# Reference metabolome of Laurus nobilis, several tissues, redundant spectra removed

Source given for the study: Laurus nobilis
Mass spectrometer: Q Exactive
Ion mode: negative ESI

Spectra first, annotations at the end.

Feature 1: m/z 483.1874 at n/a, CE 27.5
59.0138:100 "C2H3O2-" / 61.9883:25 / 71.0139:39 "C3H3O2-" / 85.0294:5 "C4H5O2-" / 89.0245:59 "C3H5O3-" /
101.0245:21 "C4H5O3-" / 111.0089:6 "C5H3O3-" / 113.0246:16 "C5H5O3-" / 119.0351:24 "C4H7O4-" / 143.0353:6 "C6H7O4-" /
161.0456:7 "C6H9O5-" / 179.0562:26 "C6H11O6-"
Feature 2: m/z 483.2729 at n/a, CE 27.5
78.9590:7 "O3P-" / 152.9958:14 "C3H6O5P-" / 255.2329:100 "C16H31O2-" / 256.2362:8 / 483.2721:27 "precursor"
Feature 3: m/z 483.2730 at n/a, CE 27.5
78.9591:17 "O3P-" / 152.9959:30 "C3H6O5P-" / 227.0329:4 "C6H12O7P-" / 255.2330:100 "C16H31O2-" / 256.2366:9 /
483.2728:57 "precursor"
Feature 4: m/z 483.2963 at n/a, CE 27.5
59.0138:10 "C2H3O2-" / 71.0138:19 "C3H3O2-" / 73.0295:27 "C3H5O2-" / 97.0295:5 "C5H5O2-" / 101.0245:100 "C4H5O3-" /
125.0246:4 "C6H5O3-" / 125.0973:7 "C8H13O-" / 131.0350:10 "C5H7O4-" / 279.2332:17 "C18H31O2-"
Feature 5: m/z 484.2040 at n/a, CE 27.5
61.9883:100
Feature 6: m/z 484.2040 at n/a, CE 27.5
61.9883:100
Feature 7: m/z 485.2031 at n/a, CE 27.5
59.0138:100 "C2H3O2-" / 61.9883:16 / 71.0138:17 "C3H3O2-" / 89.0245:27 "C3H5O3-" / 101.0246:9 "C4H5O3-" /
113.0245:7 "C5H5O3-" / 119.0350:9 "C4H7O4-" / 179.0562:14 "C6H11O6-" / 324.0877:9
Feature 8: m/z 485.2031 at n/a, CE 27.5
59.0138:100 "C2H3O2-" / 61.9883:15 / 71.0138:17 "C3H3O2-" / 89.0245:22 "C3H5O3-" / 101.0246:9 "C4H5O3-" /
113.0247:7 "C5H5O3-" / 119.0350:8 "C4H7O4-" / 161.0455:4 "C6H9O5-" / 179.0562:14 "C6H11O6-" / 324.0873:13
Feature 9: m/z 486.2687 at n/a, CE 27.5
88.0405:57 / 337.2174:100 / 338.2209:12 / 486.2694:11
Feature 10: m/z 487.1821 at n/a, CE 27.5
59.0138:62 "C2H3O2-" / 61.9884:18 / 71.0138:28 "C3H3O2-" / 73.0295:9 "C3H5O2-" / 85.0296:9 "C4H5O2-" /
89.0245:23 "C3H5O3-" / 97.0295:5 "C5H5O2-" / 101.0245:26 "C4H5O3-" / 103.0401:20 "C4H7O3-" / 119.0503:100 "C8H7O-" /
125.0245:24 "C6H5O3-" / 163.0613:22 "C6H11O5-" / 247.0813:5 / 307.1037:21 "C12H19O9- (loss of C10H12O3)"
Feature 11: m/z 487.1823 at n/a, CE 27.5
59.0138:100 "C2H3O2-" / 61.9883:15 / 69.0345:5 "C4H5O-" / 71.0139:71 "C3H3O2-" / 72.9931:5 /
73.0295:7 "C3H5O2-" / 74.9911:11 / 83.0140:5 "C4H3O2-" / 85.0297:14 "C4H5O2-" / 87.0089:4 "C3H3O3-" /
89.0245:78 "C3H5O3-" / 97.0296:8 "C5H5O2-" / 99.0089:5 "C4H3O3-" / 101.0246:22 "C4H5O3-" / 113.0246:18 "C5H5O3-" /
119.0352:8 "C4H7O4-" / 125.0244:25 "C6H5O3-" / 131.0353:13 "C5H7O4-" / 133.0660:37 "C9H9O-" / 136.9912:6 /
143.0351:6 "C6H7O4-" / 149.0457:22 "C5H9O5-" / 161.0454:9 "C6H9O5-" / 179.0565:9 / 191.0563:7 "C7H11O6-" /
233.0669:9 "C9H13O7-" / 259.0424:4 / 293.0883:53 "C11H17O9- (loss of C11H14O3)" / 324.0882:7 / 325.0909:20
Feature 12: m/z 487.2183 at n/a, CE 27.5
59.0138:100 "C2H3O2-" / 61.9883:15 / 71.0138:33 "C3H3O2-" / 73.0294:10 "C3H5O2-" / 85.0295:11 "C4H5O2-" /
89.0244:12 "C3H5O3-" / 99.0089:4 / 101.0244:24 "C4H5O3-" / 113.0245:16 "C5H5O3-" / 119.0348:5 "C4H7O4-" /
125.0245:5 "C6H5O3-" / 143.0352:4 "C6H7O4-" / 161.0456:32 "C6H9O5-" / 397.1862:4 / 427.1968:18
Feature 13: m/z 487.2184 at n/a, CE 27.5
59.0139:100 "C2H3O2-" / 61.9883:6 / 71.0139:24 "C3H3O2-" / 89.0245:35 "C3H5O3-" / 101.0246:12 "C4H5O3-" /
113.0246:10 "C5H5O3-" / 119.0351:13 "C4H7O4-" / 161.0455:4 "C6H9O5-" / 179.0563:19 "C6H11O6-"
Feature 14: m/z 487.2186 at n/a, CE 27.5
59.0138:100 "C2H3O2-" / 61.9883:13 / 71.0138:14 "C3H3O2-" / 89.0245:22 "C3H5O3-" / 101.0245:8 "C4H5O3-" /
113.0246:6 "C5H5O3-" / 119.0351:9 "C4H7O4-" / 179.0562:11 "C6H11O6-"
Feature 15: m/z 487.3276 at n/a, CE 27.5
57.0345:6 "C3H5O-" / 59.0137:6 "C2H3O2-" / 83.0502:14 "C5H7O-" / 109.0659:4 "C7H9O-" / 111.0816:64 "C7H11O-" /
129.0921:3 "C7H13O2-" / 173.0818:26 "C8H13O4-" / 313.2384:7 "C18H33O4- (loss of C8H14O4)" / 331.2488:19 "C18H35O5- (loss of C8H12O3)" / 469.3192:3 "C26H45O7- (loss of H2O)" /
487.3286:100 "precursor"
Feature 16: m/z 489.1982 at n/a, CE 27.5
59.0138:100 "C2H3O2-" / 61.9883:38 / 71.0139:25 "C3H3O2-" / 73.0295:9 "C3H5O2-" / 85.0295:12 "C4H5O2-" /
89.0245:7 "C3H5O3-" / 101.0245:21 "C4H5O3-" / 113.0246:9 "C5H5O3-" / 161.0457:13 "C6H9O5-" / 297.1346:24 "C15H21O6- (loss of C7H12O6)" /
399.2009:9 / 429.1732:18
Feature 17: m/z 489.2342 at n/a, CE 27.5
59.0138:100 "C2H3O2-" / 61.9883:20 / 71.0139:23 "C3H3O2-" / 85.0296:5 "C4H5O2-" / 89.0245:27 "C3H5O3-" /
101.0245:13 "C4H5O3-" / 113.0244:8 "C5H5O3-" / 119.0352:10 "C4H7O4-" / 179.0566:16 "C6H11O6-"
Feature 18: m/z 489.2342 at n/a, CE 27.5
59.0138:100 "C2H3O2-" / 61.9883:20 / 71.0139:23 "C3H3O2-" / 85.0296:5 "C4H5O2-" / 89.0245:27 "C3H5O3-" /
101.0245:13 "C4H5O3-" / 113.0244:8 "C5H5O3-" / 119.0352:10 "C4H7O4-" / 179.0566:16 "C6H11O6-"

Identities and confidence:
1 (483.1874): Ion formula C23H31O11-; adduct and structure open. (p = 0.95)
2 (483.2729): [M-H]- of LPG 16:0, C22H45O9P (rule-based lipid annotation).
3 (483.2730): Lipid: LPG 16:0 (C22H45O9P, [M-H]-). The spectrum gives chain length, not branching or attachment site.
4 (483.2963): Ion C26H43O8-, likely [M-H]- of C26H44O8; structure open.
5 (484.2040): The ion is best explained as C19H34NO13-.
6 (484.2040): Level 4: C19H34NO13-.
7 (485.2031): Ion formula C23H33O11-; adduct and structure open. (p = 0.98)
8 (485.2031): Ion formula C23H33O11-; adduct and structure open. (p = 0.98)
9 (486.2687): Unknown.
10 (487.1821): Ion formula C22H31O12-; adduct and structure open. (p = 1.00)
11 (487.1823): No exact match. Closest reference: Rosarin, OCC1OC(OCC2OC(OCC=Cc3ccccc3)C(O)C(O)C2O)C(O)C1O ([M+HCOO]- 473.1664), shifted by +14.0157 (+CH2). Ion C22H31O12-, neutral C21H30O10. Reads as one more CH2 (methylated form or homolog). Treat the relationship as a lead only.
12 (487.2183): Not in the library, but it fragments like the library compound (CC(=CCC(COC1OC(CO)C(O)C(O)C1O)C(C)C(=O)O)CC1CC(C)C(=O)O1) offset by +42.0106 = +C2H2O. Formula C23H36O11, [M-H]-. Most simply an acetyl group added, position undetermined. The scaffold is a hypothesis.
13 (487.2184): Ion formula C23H35O11-; adduct and structure open. (p = 1.00)
14 (487.2186): Ion formula C23H35O11-; adduct and structure open.
15 (487.3276): Best ion formula, uncertain: C26H47O8-. (p = 0.83)
16 (489.1982): Ion formula C22H33O12-; adduct and structure open.
17 (489.2342): Ion formula C23H37O11-; adduct and structure open.
18 (489.2342): Ion formula C23H37O11-; adduct and structure open. (p = 0.92)
